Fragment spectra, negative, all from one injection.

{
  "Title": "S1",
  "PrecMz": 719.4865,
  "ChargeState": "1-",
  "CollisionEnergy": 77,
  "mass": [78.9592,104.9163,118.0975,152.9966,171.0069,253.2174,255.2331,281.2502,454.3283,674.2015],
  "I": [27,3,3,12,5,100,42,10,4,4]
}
phosphatidylglycerol (or its isomer BMP); PG 16:0_16:1; C38H73O10P; [M-H]-. Double-bond positions are not determined. Observed at 132 s.
Fragment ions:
  78.9592 = O3P-
  152.9966 = C3H6O5P-
  171.0069 = C3H8O6P-
  253.2174 = C16H29O2-
  255.2331 = C16H31O2-

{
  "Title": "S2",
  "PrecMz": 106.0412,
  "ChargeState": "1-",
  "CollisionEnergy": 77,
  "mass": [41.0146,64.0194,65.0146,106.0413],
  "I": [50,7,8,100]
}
C5H4N3-; most likely C5H5N3 as [M-H]-. No structure assigned. (p = 0.90). Observed at 132 s.
Fragment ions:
  64.0194 = C4H2N-
  65.0146 = C3HN2-
  106.0413 = C5H4N3- precursor
Structure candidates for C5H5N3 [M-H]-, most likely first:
  5-ethynyl-1H-imidazol-2-amine, C#Cc1cnc(N)[nH]1, p=11%
  CC(CC#N)=NC#N (in silico), p=4%
  other, p=85%

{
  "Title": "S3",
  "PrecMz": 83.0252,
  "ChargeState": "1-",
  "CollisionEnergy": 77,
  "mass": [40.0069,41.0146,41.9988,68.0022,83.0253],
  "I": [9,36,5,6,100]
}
C3H3N2O-; most likely C3H4N2O as [M-H]-. No structure assigned. (p = 0.99). Observed at 133 s.
Fragment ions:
  41.9988 = CNO-
  68.0022 = C2N2O-•
  83.0253 = C3H3N2O- precursor
Structure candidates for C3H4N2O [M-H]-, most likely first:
  N-cyanoacetamide, CC(=O)NC#N, p=43%
  other, p=57%

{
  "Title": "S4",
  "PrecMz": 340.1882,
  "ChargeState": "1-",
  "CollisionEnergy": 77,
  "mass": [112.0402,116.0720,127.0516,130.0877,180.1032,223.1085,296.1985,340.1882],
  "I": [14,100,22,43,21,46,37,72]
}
Ion formula C16H26N3O5-; adduct and structure open. (p = 0.99). Observed at 134 s.
Fragment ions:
  112.0402 = C5H6NO2-
  116.0720 = C5H10NO2-
  127.0516 = C5H7N2O2-
  130.0877 = C6H12NO2-
  180.1032 = C10H14NO2-
  223.1085 = C11H15N2O3-
  296.1985 = C15H26N3O3-
  340.1882 = C16H26N3O5- precursor

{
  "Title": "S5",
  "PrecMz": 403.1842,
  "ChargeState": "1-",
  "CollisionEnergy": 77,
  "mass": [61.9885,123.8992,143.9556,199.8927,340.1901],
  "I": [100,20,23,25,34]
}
Not annotated. Observed at 135 s.

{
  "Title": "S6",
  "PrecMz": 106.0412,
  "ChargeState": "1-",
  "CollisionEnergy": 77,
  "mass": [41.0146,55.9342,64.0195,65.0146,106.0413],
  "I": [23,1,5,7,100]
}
Ion formula C5H4N3-; adduct and structure open. Possibly formed in the source. (p = 1.00). Observed at 135 s.
Fragment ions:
  64.0195 = C4H2N-
  65.0146 = C3HN2-
  106.0413 = C5H4N3- precursor

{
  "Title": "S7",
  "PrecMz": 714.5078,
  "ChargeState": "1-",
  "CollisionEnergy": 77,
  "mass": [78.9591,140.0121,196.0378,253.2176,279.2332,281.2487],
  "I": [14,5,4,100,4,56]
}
Fragments are those of a phosphatidylethanolamine. Mass fits PE 16:1_18:1, C39H74NO8P, as [M-H]-. Observed at 135 s.
Fragment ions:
  78.9591 = O3P-
  140.0121 = C2H7NO4P-
  253.2176 = C16H29O2-
  279.2332 = C18H31O2-
  281.2487 = C18H33O2-

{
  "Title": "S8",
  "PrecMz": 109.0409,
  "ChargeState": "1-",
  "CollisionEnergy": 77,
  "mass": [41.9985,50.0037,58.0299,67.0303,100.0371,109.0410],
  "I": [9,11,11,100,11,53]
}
C5H5N2O-; most likely C5H6N2O as [M-H]-. No structure assigned. (p = 0.97). Observed at 135 s.
Fragment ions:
  41.9985 = CNO-
  50.0037 = C3N-
  67.0303 = C3H3N2-
  109.0410 = C5H5N2O- precursor
Structure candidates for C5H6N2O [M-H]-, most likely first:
  N-[(Z)-2-cyanoethenyl]acetamide, CC(=O)NC=CC#N, p=35%
  N-(1-cyanoethenyl)acetamide, C=C(C#N)NC(C)=O, p=12%
  1-Acetylimidazole, CC(=O)n1ccnc1, p=4%
  other, p=49%

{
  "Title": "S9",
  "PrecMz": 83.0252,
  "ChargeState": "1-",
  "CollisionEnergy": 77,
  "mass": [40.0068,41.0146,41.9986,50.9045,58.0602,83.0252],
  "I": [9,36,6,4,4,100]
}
C3H3N2O-; most likely C3H4N2O as [M-H]-. No structure assigned. (p = 0.97). Observed at 137 s.
Fragment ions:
  41.9986 = CNO-
  83.0252 = C3H3N2O- precursor
Structure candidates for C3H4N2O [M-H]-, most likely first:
  N-cyanoacetamide, CC(=O)NC#N, p=20%
  other, p=80%

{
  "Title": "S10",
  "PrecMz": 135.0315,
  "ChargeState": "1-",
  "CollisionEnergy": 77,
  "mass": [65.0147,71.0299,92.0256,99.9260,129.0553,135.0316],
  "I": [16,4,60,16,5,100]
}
Ion formula C5H3N4O-; adduct and structure open. (p = 1.00). Observed at 137 s.
Fragment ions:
  65.0147 = C3HN2-
  92.0256 = C4H2N3-
  135.0316 = C5H3N4O- precursor

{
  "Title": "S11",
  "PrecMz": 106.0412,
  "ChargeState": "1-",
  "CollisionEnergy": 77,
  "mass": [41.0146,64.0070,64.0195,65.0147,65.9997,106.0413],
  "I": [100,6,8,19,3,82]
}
Ion formula C5H4N3-; adduct and structure open. Possibly formed in the source. (p = 1.00). Observed at 138 s.
Fragment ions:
  64.0195 = C4H2N-
  65.0147 = C3HN2-
  106.0413 = C5H4N3- precursor

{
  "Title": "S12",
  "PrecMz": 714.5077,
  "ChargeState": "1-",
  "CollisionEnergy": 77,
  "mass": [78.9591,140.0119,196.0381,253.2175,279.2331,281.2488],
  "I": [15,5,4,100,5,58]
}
Head-group and chain ions give phosphatidylethanolamine: PE 16:1_18:1, C39H74NO8P, [M-H]-. Observed at 139 s.
Fragment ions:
  78.9591 = O3P-
  140.0119 = C2H7NO4P-
  253.2175 = C16H29O2-
  279.2331 = C18H31O2-
  281.2488 = C18H33O2-

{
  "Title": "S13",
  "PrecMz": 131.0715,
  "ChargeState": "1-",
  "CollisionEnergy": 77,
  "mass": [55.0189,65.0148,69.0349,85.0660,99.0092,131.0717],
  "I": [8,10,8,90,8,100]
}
Ion formula C6H11O3-; adduct and structure open. Class: Fatty Acyls. (p = 1.00). Observed at 139 s.
Fragment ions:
  55.0189 = C3H3O-
  69.0349 = C4H5O-
  85.0660 = C5H9O-
  131.0717 = C6H11O3- precursor

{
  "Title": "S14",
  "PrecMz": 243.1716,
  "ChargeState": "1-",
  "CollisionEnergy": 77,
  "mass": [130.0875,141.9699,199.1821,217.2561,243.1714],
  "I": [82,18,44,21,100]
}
C12H23N2O3-; most likely C12H24N2O3 as [M-H]-. No structure assigned. Class: Carboxylic acids and derivatives. (p = 0.91). Observed at 139 s.
Fragment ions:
  130.0875 = C6H12NO2-
  199.1821 = C11H23N2O-
  243.1714 = C12H23N2O3- precursor
Structure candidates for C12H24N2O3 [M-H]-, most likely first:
  H-Leu-Ile-OH, CCC(C)C(NC(=O)C(N)CC(C)C)C(=O)O, p=30%
  Leucylleucine, CC(C)CC(N)C(=O)NC(CC(C)C)C(=O)O, p=9%
  H-Ile-Leu-OH, CCC(C)C(N)C(=O)NC(CC(C)C)C(=O)O, p=4%
  CCC(C)C(NC(=O)CNCC(C)C)C(=O)O (in silico), p=3%
  other, p=54%

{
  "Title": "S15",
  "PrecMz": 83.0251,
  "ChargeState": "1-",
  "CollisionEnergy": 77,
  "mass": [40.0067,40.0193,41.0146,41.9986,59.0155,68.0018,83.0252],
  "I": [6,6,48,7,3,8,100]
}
C3H3N2O-; most likely C3H4N2O as [M-H]-. No structure assigned. (p = 0.98). Observed at 140 s.
Fragment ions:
  40.0193 = C2H2N-
  41.9986 = CNO-
  68.0018 = C2N2O-•
  83.0252 = C3H3N2O- precursor
Structure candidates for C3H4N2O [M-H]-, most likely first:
  N-cyanoacetamide, CC(=O)NC#N, p=25%
  other, p=75%

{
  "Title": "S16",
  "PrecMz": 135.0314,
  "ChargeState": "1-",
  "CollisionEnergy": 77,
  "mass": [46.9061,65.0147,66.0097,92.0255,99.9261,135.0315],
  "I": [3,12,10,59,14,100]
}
Ion formula C5H3N4O-; adduct and structure open. (p = 1.00). Observed at 140 s.
Fragment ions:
  65.0147 = C3HN2-
  92.0255 = C4H2N3-
  135.0315 = C5H3N4O- precursor

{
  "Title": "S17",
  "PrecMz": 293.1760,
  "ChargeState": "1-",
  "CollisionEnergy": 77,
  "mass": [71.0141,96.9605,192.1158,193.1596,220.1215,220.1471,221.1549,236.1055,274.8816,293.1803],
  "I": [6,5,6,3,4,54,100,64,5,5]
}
No annotation. Observed at 141 s.

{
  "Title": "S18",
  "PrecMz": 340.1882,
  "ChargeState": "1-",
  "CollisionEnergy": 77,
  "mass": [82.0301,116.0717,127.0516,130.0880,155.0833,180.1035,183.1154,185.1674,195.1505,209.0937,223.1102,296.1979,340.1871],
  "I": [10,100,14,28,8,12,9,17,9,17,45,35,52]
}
Ion formula C16H26N3O5-; adduct and structure open. (p = 0.99). Observed at 141 s.
Fragment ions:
  82.0301 = C4H4NO-
  116.0717 = C5H10NO2-
  127.0516 = C5H7N2O2-
  130.0880 = C6H12NO2-
  155.0833 = C7H11N2O2-
  180.1035 = C10H14NO2-
  195.1505 = C11H19N2O-
  209.0937 = C10H13N2O3-
  296.1979 = C15H26N3O3-
  340.1871 = C16H26N3O5- precursor

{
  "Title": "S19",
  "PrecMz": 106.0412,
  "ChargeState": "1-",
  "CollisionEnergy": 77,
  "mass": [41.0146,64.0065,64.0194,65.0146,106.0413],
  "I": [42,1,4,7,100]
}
Ion formula C5H4N3-; adduct and structure open. Possibly formed in the source. (p = 1.00). Observed at 142 s.
Fragment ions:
  64.0194 = C4H2N-
  65.0146 = C3HN2-
  106.0413 = C5H4N3- precursor

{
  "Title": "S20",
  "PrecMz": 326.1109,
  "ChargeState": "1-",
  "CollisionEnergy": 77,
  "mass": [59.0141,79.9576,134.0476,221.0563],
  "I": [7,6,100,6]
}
Ion formula C12H16N5O6-; adduct and structure open. (p = 0.99). Observed at 142 s.
Fragment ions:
  59.0141 = C2H3O2-
  134.0476 = C5H4N5-
  221.0563 = C10H9N2O4-
Structure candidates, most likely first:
  Adenosine, Nc1ncnc2c1ncn2C1OC(CO)C(O)C1O as [M+CH3COO]-, p=10%
  3'-O-Methyladenosine, COC1C(CO)OC(n2cnc3c(N)ncnc32)C1O as [M+HCOO]-, p=4%
  Nc1ncnc2c1ncn2C1OC(CO)C(O)C(O)C(O)C1O as [M-H]-, p=4%
  other, p=82%

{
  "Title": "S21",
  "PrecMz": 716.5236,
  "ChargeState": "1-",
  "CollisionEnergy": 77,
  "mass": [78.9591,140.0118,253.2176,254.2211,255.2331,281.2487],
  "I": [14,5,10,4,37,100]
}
PE 16:0_18:1, C39H76NO8P, [M-H]-; phosphatidylethanolamine by its class-specific fragments. Chain lengths come from the fragments; sn-positions and double-bond positions are open. Observed at 143 s.
Fragment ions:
  78.9591 = O3P-
  140.0118 = C2H7NO4P-
  253.2176 = C16H29O2-
  255.2331 = C16H31O2-
  281.2487 = C18H33O2-

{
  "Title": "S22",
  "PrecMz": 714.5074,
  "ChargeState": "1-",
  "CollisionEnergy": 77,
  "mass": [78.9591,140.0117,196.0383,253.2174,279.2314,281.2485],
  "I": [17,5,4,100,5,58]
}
Fragments are those of a phosphatidylethanolamine. Mass fits PE 16:1_18:1, C39H74NO8P, as [M-H]-. Observed at 143 s.
Fragment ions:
  78.9591 = O3P-
  140.0117 = C2H7NO4P-
  196.0383 = C5H11NO5P-
  253.2174 = C16H29O2-
  281.2485 = C18H33O2-

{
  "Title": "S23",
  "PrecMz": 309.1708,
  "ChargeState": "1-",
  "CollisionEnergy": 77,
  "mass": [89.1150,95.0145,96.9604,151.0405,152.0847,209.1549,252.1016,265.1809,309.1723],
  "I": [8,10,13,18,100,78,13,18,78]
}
C17H25O5-; most likely C17H26O5 as [M-H]-. No structure assigned. (p = 0.94). Observed at 143 s.
Fragment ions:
  95.0145 = C5H3O2-
  151.0405 = C8H7O3-
  152.0847 = C9H12O2-•
  209.1549 = C13H21O2-
  252.1016 = C13H16O5-•
  265.1809 = C16H25O3-
  309.1723 = C17H25O5- precursor

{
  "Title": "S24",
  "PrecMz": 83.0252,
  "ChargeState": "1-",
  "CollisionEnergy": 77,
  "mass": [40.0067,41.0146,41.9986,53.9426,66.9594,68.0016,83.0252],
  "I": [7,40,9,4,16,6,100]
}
C3H3N2O-; most likely C3H4N2O as [M-H]-. No structure assigned. (p = 0.98). Observed at 144 s.
Fragment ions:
  41.9986 = CNO-
  68.0016 = C2N2O-•
  83.0252 = C3H3N2O- precursor
Structure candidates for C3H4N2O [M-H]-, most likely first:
  N-cyanoacetamide, CC(=O)NC#N, p=24%
  other, p=76%

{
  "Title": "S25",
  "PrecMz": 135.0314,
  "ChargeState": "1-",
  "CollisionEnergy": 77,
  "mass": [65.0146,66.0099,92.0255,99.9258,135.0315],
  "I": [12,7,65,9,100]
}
Ion formula C5H3N4O-; adduct and structure open. Class: Imidazopyrimidines. (p = 1.00). Observed at 144 s.
Fragment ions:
  65.0146 = C3HN2-
  92.0255 = C4H2N3-
  135.0315 = C5H3N4O- precursor

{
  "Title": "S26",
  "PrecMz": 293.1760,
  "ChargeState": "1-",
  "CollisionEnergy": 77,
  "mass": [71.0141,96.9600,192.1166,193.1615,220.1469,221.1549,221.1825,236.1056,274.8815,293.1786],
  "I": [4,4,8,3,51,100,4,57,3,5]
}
No confident match or formula. Observed at 145 s.

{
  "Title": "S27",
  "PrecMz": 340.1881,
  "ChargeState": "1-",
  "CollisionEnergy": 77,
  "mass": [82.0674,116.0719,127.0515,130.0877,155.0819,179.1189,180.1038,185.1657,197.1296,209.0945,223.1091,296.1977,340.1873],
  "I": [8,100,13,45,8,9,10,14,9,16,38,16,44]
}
Ion formula C16H26N3O5-; adduct and structure open. (p = 0.99). Observed at 145 s.
Fragment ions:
  116.0719 = C5H10NO2-
  127.0515 = C5H7N2O2-
  130.0877 = C6H12NO2-
  155.0819 = C7H11N2O2-
  179.1189 = C10H15N2O-
  180.1038 = C10H14NO2-
  185.1657 = C10H21N2O-
  197.1296 = C10H17N2O2-
  223.1091 = C11H15N2O3-
  296.1977 = C15H26N3O3-
  340.1873 = C16H26N3O5- precursor

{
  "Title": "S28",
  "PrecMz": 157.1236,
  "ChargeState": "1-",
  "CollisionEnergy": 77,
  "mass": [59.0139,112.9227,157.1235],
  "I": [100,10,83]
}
C9H17O2-; most likely C9H18O2 as [M-H]-. No structure assigned. (p = 0.98). Observed at 145 s.
Fragment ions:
  59.0139 = C2H3O2-
  157.1235 = C9H17O2- precursor
Structure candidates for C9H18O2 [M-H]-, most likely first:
  3-ethyl-3,4-dimethylpentanoic acid, CCC(C)(CC(=O)O)C(C)C, p=4%
  3,5,5-trimethyl-hexanoic acid, CC(CC(=O)O)CC(C)(C)C, p=4%
  Heptyl acetate, CCCCCCCOC(C)=O, p=4%
  other, p=88%

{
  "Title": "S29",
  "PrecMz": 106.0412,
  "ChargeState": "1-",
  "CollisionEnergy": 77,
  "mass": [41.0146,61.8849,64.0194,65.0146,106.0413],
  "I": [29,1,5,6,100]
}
Ion formula C5H4N3-; adduct and structure open. Possibly formed in the source. (p = 1.00). Observed at 146 s.
Fragment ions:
  64.0194 = C4H2N-
  65.0146 = C3HN2-
  106.0413 = C5H4N3- precursor

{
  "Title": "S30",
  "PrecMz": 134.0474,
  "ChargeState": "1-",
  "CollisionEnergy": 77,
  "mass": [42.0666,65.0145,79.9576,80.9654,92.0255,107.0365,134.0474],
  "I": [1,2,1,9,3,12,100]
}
Ion formula C5H4N5-; adduct and structure open. Possibly formed in the source. (p = 1.00). Observed at 146 s.
Fragment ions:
  65.0145 = C3HN2-
  92.0255 = C4H2N3-
  107.0365 = C4H3N4-
  134.0474 = C5H4N5- precursor

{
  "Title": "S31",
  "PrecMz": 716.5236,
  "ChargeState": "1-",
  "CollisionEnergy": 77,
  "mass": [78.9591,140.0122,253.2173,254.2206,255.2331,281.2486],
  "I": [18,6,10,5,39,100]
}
Lipid: PE 16:0_18:1 (C39H76NO8P, [M-H]-). Observed at 146 s.
Fragment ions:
  78.9591 = O3P-
  140.0122 = C2H7NO4P-
  253.2173 = C16H29O2-
  255.2331 = C16H31O2-
  281.2486 = C18H33O2-

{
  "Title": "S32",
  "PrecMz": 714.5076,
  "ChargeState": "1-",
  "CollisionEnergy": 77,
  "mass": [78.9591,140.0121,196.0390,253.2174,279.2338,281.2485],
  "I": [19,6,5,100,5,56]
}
Lipid: PE 16:1_18:1 (C39H74NO8P, [M-H]-). Observed at 147 s.
Fragment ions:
  78.9591 = O3P-
  140.0121 = C2H7NO4P-
  196.0390 = C5H11NO5P-
  253.2174 = C16H29O2-
  279.2338 = C18H31O2-
  281.2485 = C18H33O2-

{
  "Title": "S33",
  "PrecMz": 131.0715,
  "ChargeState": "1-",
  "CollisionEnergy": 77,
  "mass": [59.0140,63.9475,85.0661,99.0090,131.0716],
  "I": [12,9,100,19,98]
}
Ion formula C6H11O3-; adduct and structure open. (p = 1.00). Observed at 147 s.
Fragment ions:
  59.0140 = C2H3O2-
  85.0661 = C5H9O-
  131.0716 = C6H11O3- precursor

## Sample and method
Organism or sample type: Escherichia coli
Acquired on: Thermo Orbitrap Exploris 240
Preparation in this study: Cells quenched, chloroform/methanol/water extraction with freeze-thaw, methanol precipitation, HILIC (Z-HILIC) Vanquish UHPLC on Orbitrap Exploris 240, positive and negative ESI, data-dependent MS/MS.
Material: bacterial cell pellet
Strain: clinical isolate
Time: 0 h
Dose: 4x MIC
Project: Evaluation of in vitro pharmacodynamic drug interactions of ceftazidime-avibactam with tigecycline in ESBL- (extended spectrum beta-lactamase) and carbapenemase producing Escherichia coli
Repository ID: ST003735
